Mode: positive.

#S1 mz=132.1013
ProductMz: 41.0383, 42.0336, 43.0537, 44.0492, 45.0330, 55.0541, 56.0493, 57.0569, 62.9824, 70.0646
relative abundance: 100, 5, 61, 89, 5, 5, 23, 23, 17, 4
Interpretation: C6H14NO2+; most likely C6H13NO2 as [M+H]+. No structure assigned. Estimated probability 0.86. Retention time: 1.4 min.
Peak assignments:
- 70.0646 C4H8N+ (loss of C2H6O2)
- 56.0493 C3H6N+ (loss of C3H8O2)
- 55.0541 C4H7+ (loss of C2H7NO2)
- 45.0330 C2H5O+ (loss of C4H9NO)
- 44.0492 C2H6N+ (loss of C4H8O2)
- 43.0537 C3H7+ (loss of C3H7NO2)
- 42.0336 C2H4N+ (loss of C4H10O2)
- 41.0383 C3H5+ (loss of C3H9NO2)
Chance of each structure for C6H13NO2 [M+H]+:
- 15% Leucine, CC(C)CC(N)C(=O)O
- 6% Norleucine, CCCCC(N)C(=O)O
- 79% not listed

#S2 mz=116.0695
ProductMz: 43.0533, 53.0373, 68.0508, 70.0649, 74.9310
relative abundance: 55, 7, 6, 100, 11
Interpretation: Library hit: Proline; C5H9NO2; [M+H]+; O=C(O)C1CCCN1. Retention time: 1.1 min.
Peak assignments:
- 70.0649 C4H8N+ pyrrolinium (proline/pyrrolidine immonium)
- 43.0533 C3H7+ (loss of C2H3NO2)

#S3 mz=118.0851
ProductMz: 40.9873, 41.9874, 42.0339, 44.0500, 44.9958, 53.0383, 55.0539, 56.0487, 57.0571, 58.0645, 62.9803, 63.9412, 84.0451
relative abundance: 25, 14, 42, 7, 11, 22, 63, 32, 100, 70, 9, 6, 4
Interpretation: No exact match. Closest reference: 2-aminobutyric acid, CCC(N)C(=O)O ([M+H]+ 104.0706), shifted by +14.0157 (+CH2). That gives C5H11NO2 ([M+H]+). Suggests one more CH2 (methylated form or homolog). Treat the relationship as a lead only. Retention time: 1.2 min.
Peak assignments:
- 58.0645 C3H8N+ (loss of C2H4O2)
- 56.0487 C3H6N+ (loss of C2H6O2)
- 55.0539 C4H7+ (loss of CH5NO2)
- 42.0339 C2H4N+ (loss of C3H8O2)

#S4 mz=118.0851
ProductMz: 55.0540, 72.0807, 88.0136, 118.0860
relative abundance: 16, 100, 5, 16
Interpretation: The ion is C5H12NO2+. Class: Carboxylic acids and derivatives. Estimated probability 1.00. Retention time: 1.2 min.
Peak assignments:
- 118.0860 C5H12NO2+ precursor
- 72.0807 C4H10N+ (loss of CH2O2)
- 55.0540 C4H7+ (loss of CH5NO2)

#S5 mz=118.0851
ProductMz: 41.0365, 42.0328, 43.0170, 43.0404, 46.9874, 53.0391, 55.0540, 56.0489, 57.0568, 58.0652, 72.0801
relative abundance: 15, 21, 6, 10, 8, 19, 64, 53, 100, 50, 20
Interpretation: The ion is C5H12NO2+. Estimated probability 0.92. Retention time: 1.1 min.
Peak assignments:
- 72.0801 C4H10N+ (loss of CH2O2)
- 58.0652 C3H8N+ (loss of C2H4O2)
- 56.0489 C3H6N+ (loss of C2H6O2)
- 55.0540 C4H7+ (loss of CH5NO2)
- 53.0391 C4H5+ (loss of CH7NO2)
- 43.0170 C2H3O+ (loss of C3H9NO)
- 42.0328 C2H4N+ (loss of C3H8O2)

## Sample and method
Species: Phaeobacter piscinae
MS platform: 6540 Q-TOF LC/MS
This injection: genome: PRJNA266107; time: 17 h; strain: S26
Study: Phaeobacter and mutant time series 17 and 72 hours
